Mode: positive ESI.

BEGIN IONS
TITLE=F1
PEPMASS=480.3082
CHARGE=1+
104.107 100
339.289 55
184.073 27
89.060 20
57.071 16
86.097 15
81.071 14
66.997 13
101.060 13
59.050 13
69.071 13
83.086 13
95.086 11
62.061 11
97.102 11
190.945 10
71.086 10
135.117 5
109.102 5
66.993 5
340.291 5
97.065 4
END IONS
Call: Ion formula C23H47NO7P+; adduct and structure open. Likely class: Glycerophospholipids. Elutes at 1932 s.
Peak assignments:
- 339.289: C21H39O3+
- 184.073: C5H15NO4P+
- 135.117: C10H15+
- 109.102: C8H13+
- 104.107: C5H14NO+
- 101.060: C5H9O2+
- 97.102: C7H13+
- 97.065: C6H9O+
- 95.086: C7H11+
- 89.060: C4H9O2+
- 86.097: C5H12N+
- 83.086: C6H11+
- 81.071: C6H9+
- 71.086: C5H11+
- 69.071: C5H9+
- 62.061: C2H8NO+
- 59.050: C3H7O+
- 57.071: C4H9+

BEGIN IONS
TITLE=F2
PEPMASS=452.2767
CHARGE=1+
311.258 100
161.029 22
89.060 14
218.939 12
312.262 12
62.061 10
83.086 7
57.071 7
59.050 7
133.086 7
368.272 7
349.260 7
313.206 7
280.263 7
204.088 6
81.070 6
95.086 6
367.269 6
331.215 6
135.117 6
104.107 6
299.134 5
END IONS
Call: Ion formula C21H43NO7P+; adduct and structure open. Likely class: Glycerophospholipids. Elutes at 1931 s.
Peak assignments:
- 311.258: C19H35O3+
- 135.117: C10H15+
- 133.086: C6H13O3+
- 104.107: C5H14NO+
- 95.086: C7H11+
- 89.060: C4H9O2+
- 83.086: C6H11+
- 81.070: C6H9+
- 62.061: C2H8NO+
- 59.050: C3H7O+
- 57.071: C4H9+

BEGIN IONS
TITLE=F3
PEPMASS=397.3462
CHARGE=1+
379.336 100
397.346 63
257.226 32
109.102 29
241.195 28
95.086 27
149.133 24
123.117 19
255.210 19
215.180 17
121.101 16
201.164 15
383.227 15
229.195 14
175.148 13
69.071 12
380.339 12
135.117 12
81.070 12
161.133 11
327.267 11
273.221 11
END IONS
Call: Ion formula C28H45O+; adduct and structure open. Likely class: Steroids and steroid derivatives. Elutes at 1933 s.
Peak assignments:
- 397.346: precursor
- 379.336: C28H43+ loss of H2O
- 273.221: C19H29O+
- 257.226: C19H29+
- 255.210: C19H27+
- 241.195: C18H25+
- 229.195: C17H25+
- 215.180: C16H23+
- 201.164: C15H21+
- 175.148: C13H19+
- 161.133: C12H17+
- 149.133: C11H17+
- 135.117: C10H15+
- 123.117: C9H15+
- 121.101: C9H13+
- 109.102: C8H13+
- 95.086: C7H11+
- 81.070: C6H9+
- 69.071: C5H9+

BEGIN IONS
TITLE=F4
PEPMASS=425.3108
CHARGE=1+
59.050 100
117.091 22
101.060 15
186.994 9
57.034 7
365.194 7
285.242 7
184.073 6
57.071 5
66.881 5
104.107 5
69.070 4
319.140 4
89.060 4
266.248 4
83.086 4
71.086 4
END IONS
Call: C21H44O8, [M+H]+: PPG (7) or an isomer (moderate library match). CC(O)COC(C)COC(C)COC(C)COC(C)COC(C)COC(C)CO. (Organic oxygen compounds > Organooxygen compounds). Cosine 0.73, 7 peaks. Elutes at 1934 s.
Peak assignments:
- 117.091: C6H13O2+
- 89.060: C4H9O2+
- 59.050: C3H7O+
- 57.034: C3H5O+

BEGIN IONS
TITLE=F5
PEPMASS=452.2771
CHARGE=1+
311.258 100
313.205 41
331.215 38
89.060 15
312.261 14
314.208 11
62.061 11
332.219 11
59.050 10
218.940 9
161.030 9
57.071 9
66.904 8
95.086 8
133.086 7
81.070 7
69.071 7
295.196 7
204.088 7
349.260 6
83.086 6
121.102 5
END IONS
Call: LPE 16:1, C21H42NO7P, [M+H]+; lysophosphatidylethanolamine by its class-specific fragments. Double-bond position and branching are not determined. Elutes at 1937 s.
Peak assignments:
- 331.215: C20H29NO3+•
- 313.205: C20H27NO2+•
- 311.258: C19H35O3+
- 133.086: C6H13O3+
- 121.102: C9H13+
- 95.086: C7H11+
- 89.060: C4H9O2+
- 83.086: C6H11+
- 81.070: C6H9+
- 69.071: C5H9+
- 62.061: C2H8NO+
- 59.050: C3H7O+
- 57.071: C4H9+

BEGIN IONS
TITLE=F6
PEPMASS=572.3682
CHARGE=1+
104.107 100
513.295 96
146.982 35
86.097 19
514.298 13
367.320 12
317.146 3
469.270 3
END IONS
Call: Ion C28H56NNaO7P+, likely [M+Na]+ of C28H56NO7P; structure open. Likely class: Glycerophospholipids. Elutes at 1939 s.
Peak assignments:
- 513.295: C25H47NaO7P+ loss of C3H9N
- 146.982: C2H5NaO4P+
- 104.107: C5H14NO+
- 86.097: C5H12N+

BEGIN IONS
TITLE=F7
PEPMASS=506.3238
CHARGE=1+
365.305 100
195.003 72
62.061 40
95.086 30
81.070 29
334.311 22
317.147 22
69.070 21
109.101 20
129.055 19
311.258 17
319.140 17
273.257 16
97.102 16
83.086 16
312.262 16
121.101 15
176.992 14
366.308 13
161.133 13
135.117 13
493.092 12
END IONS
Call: lysophosphatidylethanolamine; LPE 20:2; C25H48NO7P; [M+H]+. Elutes at 1933 s.
Peak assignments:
- 365.305: C23H41O3+
- 334.311: C22H40NO+
- 311.258: C19H35O3+
- 273.257: C20H33+
- 161.133: C12H17+
- 135.117: C10H15+
- 129.055: C6H9O3+
- 121.101: C9H13+
- 109.101: C8H13+
- 97.102: C7H13+
- 95.086: C7H11+
- 83.086: C6H11+
- 81.070: C6H9+
- 69.070: C5H9+
- 62.061: C2H8NO+

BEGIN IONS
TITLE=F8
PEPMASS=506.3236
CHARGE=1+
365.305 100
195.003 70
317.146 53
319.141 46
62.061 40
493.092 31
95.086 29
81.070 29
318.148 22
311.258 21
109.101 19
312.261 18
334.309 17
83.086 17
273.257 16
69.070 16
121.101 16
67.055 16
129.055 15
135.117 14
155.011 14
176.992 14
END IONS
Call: LPE 20:2, C25H48NO7P, [M+H]+; lysophosphatidylethanolamine by its class-specific fragments. Elutes at 1939 s.
Peak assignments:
- 365.305: C23H41O3+
- 311.258: C19H35O3+
- 273.257: C20H33+
- 155.011: C3H8O5P+
- 135.117: C10H15+
- 129.055: C6H9O3+
- 121.101: C9H13+
- 109.101: C8H13+
- 95.086: C7H11+
- 83.086: C6H11+
- 81.070: C6H9+
- 69.070: C5H9+
- 67.055: C5H7+
- 62.061: C2H8NO+

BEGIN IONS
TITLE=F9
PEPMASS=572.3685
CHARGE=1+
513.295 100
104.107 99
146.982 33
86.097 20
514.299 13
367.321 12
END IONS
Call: Ion C28H56NNaO7P+, likely [M+Na]+ of C28H56NO7P; structure open. Likely class: Glycerophospholipids. Elutes at 1933 s.
Peak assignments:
- 513.295: C25H47NaO7P+ loss of C3H9N
- 146.982: C2H5NaO4P+
- 104.107: C5H14NO+
- 86.097: C5H12N+

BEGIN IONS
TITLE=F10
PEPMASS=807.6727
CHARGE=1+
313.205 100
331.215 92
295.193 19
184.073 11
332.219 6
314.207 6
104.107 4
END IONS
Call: Unknown. Elutes at 1939 s.

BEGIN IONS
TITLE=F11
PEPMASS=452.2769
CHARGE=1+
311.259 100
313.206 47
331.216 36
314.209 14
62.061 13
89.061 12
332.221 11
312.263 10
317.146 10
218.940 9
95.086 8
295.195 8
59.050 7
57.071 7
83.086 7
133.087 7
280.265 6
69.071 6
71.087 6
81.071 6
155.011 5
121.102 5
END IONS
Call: Lipid: LPE 16:1 (C21H42NO7P, [M+H]+). The chain is known only by its carbons and double bonds. Elutes at 1942 s.
Peak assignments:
- 331.216: C20H29NO3+•
- 313.206: C20H27NO2+•
- 311.259: C19H35O3+
- 280.265: C18H34NO+
- 155.011: C3H8O5P+
- 133.087: C6H13O3+
- 121.102: C9H13+
- 95.086: C7H11+
- 89.061: C4H9O2+
- 83.086: C6H11+
- 81.071: C6H9+
- 71.087: C5H11+
- 69.071: C5H9+
- 62.061: C2H8NO+
- 59.050: C3H7O+
- 57.071: C4H9+

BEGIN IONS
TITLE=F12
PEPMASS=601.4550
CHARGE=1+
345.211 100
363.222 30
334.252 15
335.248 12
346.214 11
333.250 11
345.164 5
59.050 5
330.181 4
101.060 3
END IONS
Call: No confident match or formula. Elutes at 1943 s.

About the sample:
Organism: Bathymodiolus azoricus
Mass spectrometer: Q Exactive
Preparation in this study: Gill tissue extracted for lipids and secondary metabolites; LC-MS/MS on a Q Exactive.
Material: gill tissue
Data set: Bathymodiolus comp
Tags: metabolomics
